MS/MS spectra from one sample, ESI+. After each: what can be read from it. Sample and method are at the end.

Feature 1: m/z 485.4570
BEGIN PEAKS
243.2318/100 [C15H31O2+]
225.2213/34 [C15H29O+]
95.0857/26 [C7H11+]
111.1170/23 [C8H15+]
97.1009/22 [C7H13+]
207.2108/20 [C15H27+]
244.2350/18
123.1166/16 [C9H15+]
109.1013/15 [C8H13+]
137.1324/14 [C10H17+]
END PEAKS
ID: Ion formula C30H61O4+; adduct and structure open. Estimated probability 0.99. Elutes at 14.8 min.

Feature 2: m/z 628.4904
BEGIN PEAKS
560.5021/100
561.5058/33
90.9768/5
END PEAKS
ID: Ion formula C37H67NNaO5+; adduct and structure open. This ion alone may not settle the call. Estimated probability 0.91. Elutes at 21.3 min.

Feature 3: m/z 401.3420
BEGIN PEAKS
401.3412/100 [precursor]
95.0852/26 [C7H11+]
81.0698/19 [C6H9+]
109.1010/14 [C8H13+]
175.1115/12 [C12H15O+]
107.0852/11 [C8H11+]
159.1164/10 [C12H15+]
157.1008/9 [C12H13+]
93.0695/8 [C7H9+]
135.1166/8 [C10H15+]
END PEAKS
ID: Formula C27H44O2, ion [M+H]+. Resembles 7-Oxocholesterol (CC(C)CCCC(C)C1CCC2C3C(=O)C=C4CC(O)CCC4(C)C3CCC12C) but not peak for peak; possibly an isomer. The spectrum does not separate it from Calcidiol (C=C1CCC(O)CC1=CC=C1CCCC2(C)C1CCC2C(C)CCCC(C)(C)O). Belongs to Steroids and steroid derivatives. Elutes at 16.9 min.

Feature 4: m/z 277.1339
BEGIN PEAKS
277.1336/100 [precursor]
81.0446/66 [C4H5N2+]
91.0542/42 [C7H7+]
159.0919/35 [C10H11N2+]
199.0863/7 [C12H11N2O+ (C6H6 lost)]
181.0760/6 [C12H9N2+ (C6H8O lost)]
259.1239/5 [C18H15N2+ (H2O lost)]
160.0953/4
248.1301/3
171.0912/3 [C11H11N2+]
END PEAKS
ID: Ion formula C18H17N2O+; adduct and structure open. Estimated probability 0.99. Elutes at 9.0 min.

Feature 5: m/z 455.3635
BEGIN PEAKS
438.3365/100 [C29H44NO2+ (NH3 lost)]
455.3622/83 [precursor]
144.0805/64 [C10H10N+]
168.0811/56 [C12H10N+]
382.3481/33 [C27H44N+ (C2H3NO2 lost)]
439.3416/33
130.0654/24 [C9H8N+]
182.0963/16 [C13H12N+]
169.0857/13
378.3149/13 [C27H40N+ (C2H7NO2 lost)]
END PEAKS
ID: Ion C29H47N2O2+, likely [M+H]+ of C29H46N2O2; structure open. Estimated probability 0.96. Elutes at 14.6 min.
Candidates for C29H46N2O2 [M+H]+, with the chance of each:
  CCCCCCCCCCCCCCCCCC1NC(C(=O)O)Cc2c1[nH]c1ccccc21 (in silico): 0.20
  other: 0.80

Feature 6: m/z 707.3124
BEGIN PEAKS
155.0705/100 [C8H11O3+]
69.0333/78 [C4H5O+]
345.1542/27 [C16H25O8+]
87.0441/21 [C4H7O2+]
259.1176/21 [C12H19O6+]
241.1070/19 [C12H17O5+]
173.0806/18 [C8H13O4+]
431.1916/15 [C20H31O10+]
327.1429/10 [C16H23O7+]
156.0739/9
END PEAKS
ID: Ion C32H51O17+, likely [M+H]+ of C32H50O17; structure open. Class: Carboxylic acids and derivatives. Estimated probability 1.00. Elutes at 9.8 min.
Candidates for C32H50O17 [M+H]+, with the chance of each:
  CC(O)CC(=O)OC(C)CC(=O)OC(C)CC(=O)OC(C)CC(=O)OC(C)CC(=O)OC(C)CC(=O)OC(C)CC(=O)OC(C)CC(=O)O (in silico): 0.22
  other: 0.78

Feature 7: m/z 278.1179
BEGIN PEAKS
278.1175/100 [precursor]
260.1067/95 [C18H14NO+ (H2O lost)]
95.0857/27
261.1108/20
81.0696/20 [C6H9+]
91.0542/14 [C7H7+]
109.1022/12
172.0753/12 [C11H10NO+]
115.0536/11 [C9H7+]
149.0233/7
END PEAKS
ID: Ion formula C18H16NO2+; adduct and structure open. Estimated probability 0.98. Elutes at 8.7 min.

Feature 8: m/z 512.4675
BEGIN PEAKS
270.2436/100 [C16H32NO2+]
271.2469/15
288.2534/14 [C16H34NO3+]
512.4667/11 [precursor]
92.0709/10 [C3H10NO2+]
END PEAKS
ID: Best ion formula, uncertain: C31H62NO4+. Estimated probability 0.87. Elutes at 19.5 min.

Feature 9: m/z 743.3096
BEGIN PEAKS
743.3085/100 [precursor]
281.0996/35 [C12H18NaO6+]
381.1524/28 [C17H26NaO8+]
295.1156/27 [C13H20NaO6+]
367.1365/20 [C16H24NaO8+]
467.1893/19 [C21H32NaO10+]
195.0630/16 [C8H12NaO4+]
299.1103/14 [C12H20NaO7+]
385.1474/14 [C16H26NaO9+]
471.1849/9
END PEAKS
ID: Ion C33H52NaO17+, likely [M+Na]+ of C33H52O17; structure open. Class: Carboxylic acids and derivatives. Estimated probability 0.99. Elutes at 10.3 min.
Candidates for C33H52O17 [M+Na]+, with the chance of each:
  COC(=O)CC(C)OC(=O)CC(C)OC(=O)CC(C)OC(=O)CC(C)OC(=O)CC(C)OC(=O)CC(C)OC(=O)CC(C)OC(=O)CC(C)O (in silico): 0.16
  other: 0.84

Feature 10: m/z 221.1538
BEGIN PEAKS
105.0697/100 [C8H9+]
91.0538/56 [C7H7+]
119.0853/44 [C9H11+]
161.1323/44 [C12H17+ (C2H4O2 lost)]
221.1531/30 [precursor]
79.0539/18 [C6H7+]
203.1432/17 [C14H19O+ (H2O lost)]
147.0804/15 [C10H11O+ (C4H10O lost)]
109.0647/11 [C7H9O+]
81.0702/11 [C6H9+]
END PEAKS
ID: Ion formula C14H21O2+; adduct and structure open. Estimated probability 0.99. Elutes at 9.0 min.

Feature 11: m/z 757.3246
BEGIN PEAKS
757.3243/100 [precursor]
295.1150/24 [C13H20NaO6+]
381.1523/19 [C17H26NaO8+]
281.0994/13 [C12H18NaO6+]
395.1686/9 [C18H28NaO8+]
481.2040/8 [C22H34NaO10+]
467.1887/8 [C21H32NaO10+]
299.1095/7 [C12H20NaO7+]
399.1629/6 [C17H28NaO9+]
209.0780/6 [C9H14NaO4+]
END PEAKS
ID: Ion C34H54NaO17+, likely [M+Na]+ of C34H54O17; structure open. Class: Carboxylic acids and derivatives. Estimated probability 0.93. Elutes at 10.7 min.

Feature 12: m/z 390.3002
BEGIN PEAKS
372.2895/100 [C24H38NO2+ (H2O lost)]
159.1169/63 [C12H15+]
390.2998/41 [precursor]
354.2794/34 [C24H36NO+ (2 H2O lost)]
105.0696/31 [C8H9+]
199.1482/29 [C15H19+]
133.1013/27 [C10H13+]
373.2935/26
173.1322/26 [C13H17+]
161.1323/25 [C12H17+]
END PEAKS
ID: Ion formula C24H40NO3+; adduct and structure open. Class: Steroids and steroid derivatives. Estimated probability 1.00. Elutes at 8.5 min.

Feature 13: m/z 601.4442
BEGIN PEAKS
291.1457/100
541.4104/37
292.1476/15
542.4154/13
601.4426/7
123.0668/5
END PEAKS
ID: No annotation. Elutes at 14.5 min.

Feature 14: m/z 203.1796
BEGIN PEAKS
203.1796/100 [precursor]
147.1172/50 [C11H15+ (C4H8 lost)]
119.0859/46 [C9H11+ (C6H12 lost)]
105.0700/41 [C8H9+ (C7H14 lost)]
133.1014/34 [C10H13+ (C5H10 lost)]
95.0859/24 [C7H11+]
91.0542/20 [C7H7+]
161.1325/20 [C12H17+ (C3H6 lost)]
109.1012/16 [C8H13+ (C7H10 lost)]
107.0856/14 [C8H11+ (C7H12 lost)]
END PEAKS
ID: Ion formula C15H23+; adduct and structure open. Estimated probability 1.00. Elutes at 9.6 min.

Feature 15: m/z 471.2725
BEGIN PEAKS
299.2581/100 [C18H35O3+]
300.2630/21
98.9841/13 [H4O4P+]
155.0095/9 [C3H8O5P+]
95.0862/7 [C7H11+]
85.1003/6 [C6H13+]
81.0696/5 [C6H9+]
END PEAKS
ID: [M+H]+ of LPG 15:0, C21H43O9P. Estimated probability 0.96. Elutes at 10.8 min.

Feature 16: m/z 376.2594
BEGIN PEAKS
376.2589/100 [precursor]
292.2021/23 [C16H26N3O2+ (C5H8O lost)]
209.1284/22 [C11H17N2O2+]
302.1862/18 [C17H24N3O2+ (C4H10O lost)]
275.1752/11 [C16H23N2O2+]
218.1287/11 [C12H16N3O+]
293.1865/9 [C16H25N2O3+ (C5H9N lost)]
208.1440/8 [C11H18N3O+]
125.0708/4 [C6H9N2O+]
126.0553/4 [C6H8NO2+]
END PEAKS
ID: Ion formula C21H34N3O3+; adduct and structure open. Class: Benzene and substituted derivatives. Estimated probability 0.94. Elutes at 9.5 min.

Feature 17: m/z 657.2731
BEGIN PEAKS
657.2711/100 [precursor]
281.0993/26 [C12H18NaO6+]
295.1150/24 [C13H20NaO6+]
381.1520/21 [C17H26NaO8+]
195.0630/14 [C8H12NaO4+]
299.1101/12 [C12H20NaO7+]
367.1366/10 [C16H24NaO8+]
467.1877/10 [C21H32NaO10+]
385.1463/9 [C16H26NaO9+]
209.0782/8 [C9H14NaO4+]
END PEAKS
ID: Ion C29H46NaO15+, likely [M+Na]+ of C29H46O15; structure open. Class: Carboxylic acids and derivatives. Estimated probability 0.99. Elutes at 9.6 min.
Candidates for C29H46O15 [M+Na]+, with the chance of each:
  COC(=O)CC(C)OC(=O)CC(C)OC(=O)CC(C)OC(=O)CC(C)OC(=O)CC(C)OC(=O)CC(C)OC(=O)CC(C)O (in silico): 0.18
  other: 0.82

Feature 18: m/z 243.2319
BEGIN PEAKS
243.2316/100 [precursor]
89.0596/17
103.0753/16 [C5H11O2+]
85.1012/15 [C6H13+]
71.0851/8 [C5H11+]
83.0854/7 [C6H11+]
95.0857/7 [C7H11+]
97.1008/6 [C7H13+]
81.0698/5 [C6H9+]
117.0911/5 [C6H13O2+]
END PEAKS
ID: Ion formula C15H31O2+; adduct and structure open. Class: Fatty Acyls. Estimated probability 1.00. Elutes at 14.8 min.

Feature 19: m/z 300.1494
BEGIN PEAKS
300.1498/100 [precursor]
183.0920/77 [C12H11N2+]
222.1028/40 [C14H12N3+ (C6H6 lost)]
195.0921/17 [C13H11N2+]
156.0807/16 [C11H10N+]
117.0575/12 [C8H7N+•]
184.0951/10
129.0704/9 [C10H9+]
130.0657/8 [C9H8N+]
168.0801/7 [C12H10N+]
END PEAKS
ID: Ion C20H18N3+, likely [M+H]+ of C20H17N3; structure open. Estimated probability 0.99. Elutes at 10.0 min.
Candidates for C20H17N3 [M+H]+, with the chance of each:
  c1ccc(Cc2cnc(Cc3c[nH]c4ccccc34)cn2)cc1 (in silico): 0.22
  other: 0.78

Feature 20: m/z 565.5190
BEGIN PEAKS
265.2525/100 [C18H33O+]
283.2632/67 [C18H35O2+]
284.2949/44
247.2420/25 [C18H31+]
95.0859/20 [C7H11+]
97.1011/20 [C7H13+]
266.2574/17
121.1011/16 [C9H13+]
135.1173/15 [C10H15+]
83.0854/13 [C6H11+]
END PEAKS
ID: Ion formula C36H69O4+; adduct and structure open. Class: Fatty Acyls. Estimated probability 1.00. Elutes at 16.0 min.

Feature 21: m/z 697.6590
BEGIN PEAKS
360.3234/100 [C22H43NNaO+]
361.3268/20
END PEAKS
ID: Ion formula C44H86N2NaO2+; adduct and structure open. This ion alone may not settle the call. Estimated probability 0.97. Elutes at 17.8 min.

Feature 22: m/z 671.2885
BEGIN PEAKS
671.2875/100 [precursor]
295.1152/32 [C13H20NaO6+]
381.1522/16 [C17H26NaO8+]
209.0786/14 [C9H14NaO4+]
395.1671/13 [C18H28NaO8+]
281.0992/11 [C12H18NaO6+]
195.0633/10 [C8H12NaO4+]
309.1309/10 [C14H22NaO6+]
399.1638/9
299.1095/9 [C12H20NaO7+]
END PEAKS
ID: Ion C30H48NaO15+, likely [M+Na]+ of C30H48O15; structure open. Class: Carboxylic acids and derivatives. Estimated probability 0.96. Elutes at 10.1 min.

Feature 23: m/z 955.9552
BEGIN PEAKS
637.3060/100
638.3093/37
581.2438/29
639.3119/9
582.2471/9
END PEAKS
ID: Not annotated. Elutes at 15.7 min.

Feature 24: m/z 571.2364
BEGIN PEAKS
571.2354/100 [precursor]
295.1160/25 [C13H20NaO6+]
195.0627/19 [C8H12NaO4+]
281.1002/18 [C12H18NaO6+]
299.1124/12 [C14H19O7+]
213.0734/11 [C8H14NaO5+]
185.1084/10
381.1520/9 [C17H26NaO8+]
209.0774/9
326.1855/8 [C19H27NaO3+•]
END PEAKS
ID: Ion C25H40NaO13+, likely [M+Na]+ of C25H40O13; structure open. Class: Carboxylic acids and derivatives. Estimated probability 0.94. Elutes at 8.8 min.
Candidates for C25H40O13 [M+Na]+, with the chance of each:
  COC(=O)CC(C)OC(=O)CC(C)OC(=O)CC(C)OC(=O)CC(C)OC(=O)CC(C)OC(=O)CC(C)O (in silico): 0.18
  CCC(O)C(=O)OC(CC)C(=O)OC(CC)C(=O)OC(CC)C(=O)OC(CC)C(=O)OC(CC)C(=O)OC: 0.04
  other: 0.78

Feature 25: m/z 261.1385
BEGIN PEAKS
261.1389/100 [precursor]
183.0919/74 [C12H11N2+ (C6H6 lost)]
156.0807/26 [C11H10N+]
129.0697/19 [C10H9+]
184.0950/13
128.0618/6
130.0671/5
155.0724/4
154.0651/4 [C11H8N+]
117.0573/4
END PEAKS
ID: Ion C18H17N2+, likely [M+H]+ of C18H16N2; structure open. Estimated probability 1.00. Elutes at 10.3 min.

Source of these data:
Species: Burkholderia cenocepacia
MS platform: impact II
Sample metadata: strain: K56-2; genotype: wild type; method: positive mode, impact II; medium: synthetic CF sputum medium (SCFM2)
Project: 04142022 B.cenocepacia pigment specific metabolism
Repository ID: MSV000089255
